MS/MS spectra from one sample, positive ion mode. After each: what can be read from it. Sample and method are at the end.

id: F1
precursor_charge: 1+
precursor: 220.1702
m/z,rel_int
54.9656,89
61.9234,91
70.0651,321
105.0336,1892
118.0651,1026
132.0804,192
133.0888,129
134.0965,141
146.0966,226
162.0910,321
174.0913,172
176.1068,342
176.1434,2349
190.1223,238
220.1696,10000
C14H22NO+; most likely C14H21NO as [M+H]+. No structure assigned. Retention time: 4.3 min.
Fragment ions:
- 220.1696 C14H22NO+ (precursor)
- 190.1223 C12H16NO+ loss of C2H6
- 176.1434 C12H18N+ loss of C2H4O
- 176.1068 C11H14NO+ loss of C3H8
- 162.0910 C10H12NO+ loss of C4H10
- 146.0966 C10H12N+ loss of C4H10O
- 134.0965 C9H12N+ loss of C5H10O
- 132.0804 C9H10N+ loss of C5H12O
- 118.0651 C8H8N+ loss of C6H14O
- 105.0336 C7H5O+ loss of C7H17N
- 70.0651 C4H8N+ loss of C10H14O

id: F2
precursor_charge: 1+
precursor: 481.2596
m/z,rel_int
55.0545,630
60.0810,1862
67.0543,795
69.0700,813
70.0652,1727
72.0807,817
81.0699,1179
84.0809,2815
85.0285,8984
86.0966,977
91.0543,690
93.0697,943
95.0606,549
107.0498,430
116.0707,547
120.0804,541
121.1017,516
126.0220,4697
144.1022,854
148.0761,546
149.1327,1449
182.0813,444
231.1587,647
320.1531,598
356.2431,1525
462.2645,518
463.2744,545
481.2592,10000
C21H41N2O8S+; most likely C21H40N2O8S as [M+H]+. No structure assigned. Class: Fatty Acyls. Retention time: 4.4 min.
Fragment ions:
- 481.2592 C21H41N2O8S+ (precursor)
- 356.2431 C19H34NO5+ loss of C2H7NO3S
- 320.1531 C14H26NO5S+ loss of C7H15NO3
- 231.1587 C12H23O4+
- 182.0813 C9H12NO3+
- 149.1327 C11H17+
- 148.0761 C9H10NO+
- 144.1022 C7H14NO2+
- 126.0220 C2H8NO3S+
- 121.1017 C9H13+
- 120.0804 C8H10N+
- 116.0707 C5H10NO2+
- 107.0498 C7H7O+
- 95.0606 C5H7N2+
- 93.0697 C7H9+
- 91.0543 C7H7+
- 86.0966 C5H12N+
- 85.0285 C4H5O2+
- 84.0809 C5H10N+
- 81.0699 C6H9+
- 72.0807 C4H10N+
- 70.0652 C4H8N+
- 69.0700 C5H9+
- 67.0543 C5H7+
- 60.0810 C3H10N+
- 55.0545 C4H7+
Structure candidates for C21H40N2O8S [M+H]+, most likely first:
- 0.22 C[N+](C)(C)CC(CC(=O)[O-])OC(=O)CCCCCCCCCCC(=O)NCCS(=O)(=O)O (in silico)
- 0.78 none of these

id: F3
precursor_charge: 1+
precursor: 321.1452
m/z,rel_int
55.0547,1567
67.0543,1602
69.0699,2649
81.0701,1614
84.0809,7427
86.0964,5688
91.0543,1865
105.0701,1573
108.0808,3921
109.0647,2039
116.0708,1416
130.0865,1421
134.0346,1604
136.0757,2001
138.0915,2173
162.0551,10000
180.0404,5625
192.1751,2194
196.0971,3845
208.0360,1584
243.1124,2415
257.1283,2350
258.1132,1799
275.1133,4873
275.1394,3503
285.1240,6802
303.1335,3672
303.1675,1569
Best ion formula, uncertain: C16H21N2O5+. Retention time: 4.4 min.
Fragment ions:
- 303.1335 C16H19N2O4+ loss of H2O
- 285.1240 C16H17N2O3+ loss of 2 H2O
- 275.1394 C15H19N2O3+ loss of CH2O2
- 258.1132 C15H16NO3+ loss of CH5NO2
- 257.1283 C15H17N2O2+ loss of CH2O2 + H2O
- 243.1124 C14H15N2O2+ loss of C2H6O3
- 208.0360 C10H8O5+•
- 196.0971 C10H14NO3+ loss of C6H7NO2
- 162.0551 C9H8NO2+ loss of C7H13NO3
- 138.0915 C8H12NO+ loss of C8H9NO4
- 136.0757 C8H10NO+ loss of C8H11NO4
- 130.0865 C6H12NO2+ loss of C10H9NO3
- 116.0708 C5H10NO2+
- 109.0647 C7H9O+
- 108.0808 C7H10N+
- 105.0701 C8H9+
- 91.0543 C7H7+
- 86.0964 C5H12N+
- 84.0809 C5H10N+
- 81.0701 C6H9+
- 69.0699 C5H9+
- 67.0543 C5H7+
- 55.0547 C4H7+

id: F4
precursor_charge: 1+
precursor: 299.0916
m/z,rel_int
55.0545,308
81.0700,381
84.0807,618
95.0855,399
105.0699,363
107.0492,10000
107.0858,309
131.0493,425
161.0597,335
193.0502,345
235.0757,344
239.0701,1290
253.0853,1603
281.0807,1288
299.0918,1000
Composition C17H15O5+; not identified further. Retention time: 4.4 min.
Fragment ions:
- 299.0918 C17H15O5+ (precursor)
- 281.0807 C17H13O4+ loss of H2O
- 253.0853 C16H13O3+ loss of CH2O2
- 239.0701 C15H11O3+ loss of C2H4O2
- 131.0493 C9H7O+ loss of C8H8O4
- 107.0492 C7H7O+ loss of C10H8O4

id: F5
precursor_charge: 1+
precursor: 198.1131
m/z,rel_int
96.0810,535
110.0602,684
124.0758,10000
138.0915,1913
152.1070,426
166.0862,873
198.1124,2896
C10H16NO3+; most likely C10H15NO3 as [M+H]+. No structure assigned. Retention time: 4.4 min.
Fragment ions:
- 198.1124 C10H16NO3+ (precursor)
- 166.0862 C9H12NO2+ loss of CH4O
- 152.1070 C9H14NO+ loss of CH2O2
- 138.0915 C8H12NO+ loss of C2H4O2
- 124.0758 C7H10NO+ loss of C3H6O2
- 110.0602 C6H8NO+ loss of C4H8O2
- 96.0810 C6H10N+ loss of C4H6O3

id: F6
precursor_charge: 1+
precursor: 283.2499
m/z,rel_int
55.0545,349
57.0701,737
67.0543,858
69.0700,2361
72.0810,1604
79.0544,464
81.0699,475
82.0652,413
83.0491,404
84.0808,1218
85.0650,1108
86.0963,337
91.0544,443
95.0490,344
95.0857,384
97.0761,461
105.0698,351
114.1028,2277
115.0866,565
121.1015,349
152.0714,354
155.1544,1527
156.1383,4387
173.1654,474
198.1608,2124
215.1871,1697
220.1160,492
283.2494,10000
C15H31N4O+; most likely C15H30N4O as [M+H]+. No structure assigned. Retention time: 4.5 min.
Fragment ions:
- 283.2494 C15H31N4O+ (precursor)
- 215.1871 C10H23N4O+ loss of C5H8
- 198.1608 C10H20N3O+ loss of C5H11N
- 173.1654 C9H21N2O+ loss of C6H10N2
- 156.1383 C9H18NO+ loss of C6H13N3
- 155.1544 C9H19N2+ loss of C6H12N2O
- 121.1015 C9H13+ loss of C6H18N4O
- 115.0866 C5H11N2O+ loss of C10H20N2
- 114.1028 C5H12N3+ loss of C10H19NO
- 105.0698 C8H9+ loss of C7H22N4O
- 97.0761 C5H9N2+ loss of C10H22N2O
- 95.0857 C7H11+ loss of C8H20N4O
- 95.0490 C6H7O+ loss of C9H24N4
- 91.0544 C7H7+ loss of C8H24N4O
- 86.0963 C5H12N+ loss of C10H19N3O
- 85.0650 C5H9O+ loss of C10H22N4
- 84.0808 C5H10N+ loss of C10H21N3O
- 83.0491 C5H7O+
- 82.0652 C5H8N+
- 81.0699 C6H9+
- 79.0544 C6H7+
- 72.0810 C4H10N+
- 69.0700 C5H9+
- 67.0543 C5H7+
- 57.0701 C4H9+
- 55.0545 C4H7+

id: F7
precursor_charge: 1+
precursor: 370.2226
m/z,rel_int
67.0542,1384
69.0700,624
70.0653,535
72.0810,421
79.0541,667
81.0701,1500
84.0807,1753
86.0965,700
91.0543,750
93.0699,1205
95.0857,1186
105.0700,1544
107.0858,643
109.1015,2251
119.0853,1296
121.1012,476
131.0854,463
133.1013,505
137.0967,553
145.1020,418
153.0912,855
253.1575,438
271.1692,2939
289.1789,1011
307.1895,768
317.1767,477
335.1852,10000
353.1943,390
Best ion formula, uncertain: C19H32NO6+. Retention time: 4.5 min.
Fragment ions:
- 335.1852 C19H27O5+ loss of H2O + NH3
- 307.1895 C18H27O4+ loss of CH5NO2
- 289.1789 C18H25O3+ loss of CH7NO3
- 271.1692 C18H23O2+ loss of CH9NO4
- 153.0912 C9H13O2+
- 145.1020 C11H13+
- 137.0967 C9H13O+
- 133.1013 C10H13+
- 131.0854 C10H11+
- 121.1012 C9H13+
- 119.0853 C9H11+
- 109.1015 C8H13+
- 107.0858 C8H11+
- 105.0700 C8H9+
- 95.0857 C7H11+
- 93.0699 C7H9+
- 91.0543 C7H7+
- 81.0701 C6H9+
- 79.0541 C6H7+
- 69.0700 C5H9+
- 67.0542 C5H7+

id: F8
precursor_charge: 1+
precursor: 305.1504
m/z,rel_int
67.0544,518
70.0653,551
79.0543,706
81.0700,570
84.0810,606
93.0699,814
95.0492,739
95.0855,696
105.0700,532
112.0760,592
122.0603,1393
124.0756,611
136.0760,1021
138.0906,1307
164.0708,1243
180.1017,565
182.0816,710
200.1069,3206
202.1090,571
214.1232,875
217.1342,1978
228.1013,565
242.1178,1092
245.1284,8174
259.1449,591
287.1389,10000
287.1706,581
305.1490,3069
C16H21N2O4+; most likely C16H20N2O4 as [M+H]+. No structure assigned. Retention time: 4.5 min.
Fragment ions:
- 305.1490 C16H21N2O4+ (precursor)
- 287.1389 C16H19N2O3+ loss of H2O
- 259.1449 C15H19N2O2+ loss of CH2O2
- 245.1284 C14H17N2O2+ loss of C2H4O2
- 242.1178 C15H16NO2+ loss of CH5NO2
- 228.1013 C14H14NO2+ loss of C2H7NO2
- 217.1342 C13H17N2O+ loss of C3H4O3
- 214.1232 C14H16NO+ loss of C2H5NO3
- 200.1069 C13H14NO+ loss of C3H7NO3
- 182.0816 C9H12NO3+ loss of C7H9NO
- 180.1017 C10H14NO2+ loss of C6H7NO2
- 164.0708 C9H10NO2+ loss of C7H11NO2
- 138.0906 C8H12NO+ loss of C8H9NO3
- 136.0760 C8H10NO+ loss of C8H11NO3
- 124.0756 C7H10NO+ loss of C9H11NO3
- 122.0603 C7H8NO+ loss of C9H13NO3
- 112.0760 C6H10NO+ loss of C10H11NO3
- 105.0700 C8H9+
- 95.0855 C7H11+
- 95.0492 C6H7O+
- 93.0699 C7H9+
- 84.0810 C5H10N+
- 81.0700 C6H9+
- 79.0543 C6H7+
- 70.0653 C4H8N+
- 67.0544 C5H7+

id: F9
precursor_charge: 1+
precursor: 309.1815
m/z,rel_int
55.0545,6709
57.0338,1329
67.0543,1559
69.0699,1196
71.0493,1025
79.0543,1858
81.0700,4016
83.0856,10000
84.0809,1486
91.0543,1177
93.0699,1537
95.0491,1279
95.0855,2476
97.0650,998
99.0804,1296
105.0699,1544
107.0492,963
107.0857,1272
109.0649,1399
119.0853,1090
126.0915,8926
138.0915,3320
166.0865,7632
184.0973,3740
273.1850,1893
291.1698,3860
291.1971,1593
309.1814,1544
Best ion formula, uncertain: C16H25N2O4+. Retention time: 4.5 min.
Fragment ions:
- 309.1814 C16H25N2O4+ (precursor)
- 291.1698 C16H23N2O3+ loss of H2O
- 184.0973 C9H14NO3+ loss of C7H11NO
- 166.0865 C9H12NO2+ loss of C7H13NO2
- 138.0915 C8H12NO+ loss of C8H13NO3
- 126.0915 C7H12NO+ loss of C9H13NO3
- 119.0853 C9H11+ loss of C7H14N2O4
- 109.0649 C7H9O+
- 107.0857 C8H11+
- 107.0492 C7H7O+
- 105.0699 C8H9+
- 99.0804 C6H11O+
- 97.0650 C6H9O+
- 95.0855 C7H11+
- 95.0491 C6H7O+
- 93.0699 C7H9+
- 91.0543 C7H7+
- 84.0809 C5H10N+
- 83.0856 C6H11+
- 81.0700 C6H9+
- 79.0543 C6H7+
- 71.0493 C4H7O+
- 69.0699 C5H9+
- 67.0543 C5H7+
- 57.0338 C3H5O+
- 55.0545 C4H7+

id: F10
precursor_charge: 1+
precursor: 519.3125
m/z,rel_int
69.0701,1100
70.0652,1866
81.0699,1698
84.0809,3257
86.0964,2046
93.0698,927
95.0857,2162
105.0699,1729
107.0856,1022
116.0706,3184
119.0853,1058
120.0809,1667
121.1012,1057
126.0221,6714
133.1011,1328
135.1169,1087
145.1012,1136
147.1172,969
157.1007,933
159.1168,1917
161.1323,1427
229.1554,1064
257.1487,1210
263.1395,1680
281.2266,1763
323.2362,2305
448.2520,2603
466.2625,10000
C25H47N2O7S+; most likely C25H43NO7S as [M+NH4]+. No structure assigned. Class: Steroids and steroid derivatives. Retention time: 4.5 min.
Fragment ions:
- 466.2625 C25H40NO5S+ loss of 2 H2O + NH3
- 448.2520 C25H38NO4S+ loss of H9NO3
- 281.2266 C21H29+
- 263.1395 C14H19N2O3+
- 257.1487 C12H21N2O4+
- 229.1554 C11H21N2O3+
- 161.1323 C12H17+
- 159.1168 C12H15+
- 157.1007 C12H13+
- 147.1172 C11H15+
- 145.1012 C11H13+
- 135.1169 C10H15+
- 133.1011 C10H13+
- 126.0221 C2H8NO3S+
- 121.1012 C9H13+
- 120.0809 C8H10N+
- 119.0853 C9H11+
- 116.0706 C5H10NO2+
- 107.0856 C8H11+
- 105.0699 C8H9+
- 95.0857 C7H11+
- 93.0698 C7H9+
- 86.0964 C5H12N+
- 84.0809 C5H10N+
- 81.0699 C6H9+
- 70.0652 C4H8N+
- 69.0701 C5H9+
Structure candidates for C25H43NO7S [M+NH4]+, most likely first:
- 0.16 CC(CC(=O)NCCS(=O)(=O)O)C1CCC2C3C(O)CC4CC(O)CCC4(C)C3CC(O)C12C
- 0.12 CC(CC(=O)NCCS(=O)(=O)O)C1CCC2C3C(O)C(O)C4CC(O)CCC4(C)C3CCC12C (in silico)
- 0.04 CC12CCC(O)CC1CC(O)C1C2CC(O)C2(C)C(CCCC(=O)NCCS(=O)(=O)O)CCC12
- 0.68 none of these

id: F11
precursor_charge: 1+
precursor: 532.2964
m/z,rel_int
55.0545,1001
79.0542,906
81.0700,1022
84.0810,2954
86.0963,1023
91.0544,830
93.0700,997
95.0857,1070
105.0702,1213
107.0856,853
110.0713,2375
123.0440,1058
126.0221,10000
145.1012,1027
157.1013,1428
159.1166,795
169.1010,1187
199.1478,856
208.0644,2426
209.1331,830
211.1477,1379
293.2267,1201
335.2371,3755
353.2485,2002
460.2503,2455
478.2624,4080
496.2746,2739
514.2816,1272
C26H46NO8S+; most likely C26H45NO8S as [M+H]+. No structure assigned. Retention time: 4.6 min.
Fragment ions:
- 514.2816 C26H44NO7S+ loss of H2O
- 496.2746 C26H42NO6S+ loss of 2 H2O
- 478.2624 C26H40NO5S+ loss of 3 H2O
- 460.2503 C26H38NO4S+ loss of H8O4
- 353.2485 C24H33O2+ loss of C2H13NO6S
- 335.2371 C24H31O+ loss of C2H15NO7S
- 211.1477 C16H19+
- 209.1331 C16H17+
- 208.0644 C7H14NO4S+
- 199.1478 C15H19+
- 169.1010 C13H13+
- 159.1166 C12H15+
- 157.1013 C12H13+
- 145.1012 C11H13+
- 126.0221 C2H8NO3S+
- 123.0440 C7H7O2+
- 107.0856 C8H11+
- 105.0702 C8H9+
- 95.0857 C7H11+
- 93.0700 C7H9+
- 91.0544 C7H7+
- 86.0963 C5H12N+
- 84.0810 C5H10N+
- 81.0700 C6H9+
- 79.0542 C6H7+
- 55.0545 C4H7+
Structure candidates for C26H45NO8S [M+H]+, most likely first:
- 0.09 CC(CCC(=O)NCCS(=O)(=O)O)C1CCC2C3C(O)CC4C(O)C(O)CCC4(C)C3CC(O)C12C
- 0.05 CC(CCC(=O)NCCS(=O)(=O)O)C1CCC2(O)C3C(O)CC4CC(O)CC(O)C4(C)C3CCC12C
- 0.05 CC(CC(O)C(=O)NCCS(=O)(=O)O)C1CC(O)C2C3C(O)CC4CC(O)CCC4(C)C3CCC12C
- 0.03 CC(CCC(=O)NCCS(=O)(=O)O)C1CCC2C3C(O)C(O)C4CC(O)CCC4(C)C3CC(O)C12C (in silico)
- 0.78 none of these

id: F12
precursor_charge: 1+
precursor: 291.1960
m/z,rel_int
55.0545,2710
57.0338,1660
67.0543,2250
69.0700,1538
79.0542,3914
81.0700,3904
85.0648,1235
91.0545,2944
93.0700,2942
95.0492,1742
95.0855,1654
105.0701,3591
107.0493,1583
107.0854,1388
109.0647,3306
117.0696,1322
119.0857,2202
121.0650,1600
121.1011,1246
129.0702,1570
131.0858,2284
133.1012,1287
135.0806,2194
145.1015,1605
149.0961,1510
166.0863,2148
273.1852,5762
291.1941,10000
Composition C18H27O3+; not identified further. Retention time: 4.6 min.
Fragment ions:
- 291.1941 C18H27O3+ (precursor)
- 273.1852 C18H25O2+ loss of H2O
- 149.0961 C10H13O+ loss of C8H14O2
- 145.1015 C11H13+ loss of C7H14O3
- 135.0806 C9H11O+ loss of C9H16O2
- 133.1012 C10H13+ loss of C8H14O3
- 131.0858 C10H11+ loss of C8H16O3
- 129.0702 C10H9+ loss of C8H18O3
- 121.1011 C9H13+ loss of C9H14O3
- 121.0650 C8H9O+ loss of C10H18O2
- 119.0857 C9H11+ loss of C9H16O3
- 117.0696 C9H9+ loss of C9H18O3
- 109.0647 C7H9O+ loss of C11H18O2
- 107.0854 C8H11+ loss of C10H16O3
- 107.0493 C7H7O+ loss of C11H20O2
- 105.0701 C8H9+ loss of C10H18O3
- 95.0855 C7H11+ loss of C11H16O3
- 95.0492 C6H7O+ loss of C12H20O2
- 93.0700 C7H9+ loss of C11H18O3
- 91.0545 C7H7+
- 85.0648 C5H9O+
- 81.0700 C6H9+
- 79.0542 C6H7+
- 69.0700 C5H9+
- 67.0543 C5H7+
- 57.0338 C3H5O+
- 55.0545 C4H7+

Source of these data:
Sample origin: Mus musculus
Instrument: Q Exactive
Run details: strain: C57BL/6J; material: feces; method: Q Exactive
Data set: Hyperglycemic Gut Antibiotic Resilience
Tags: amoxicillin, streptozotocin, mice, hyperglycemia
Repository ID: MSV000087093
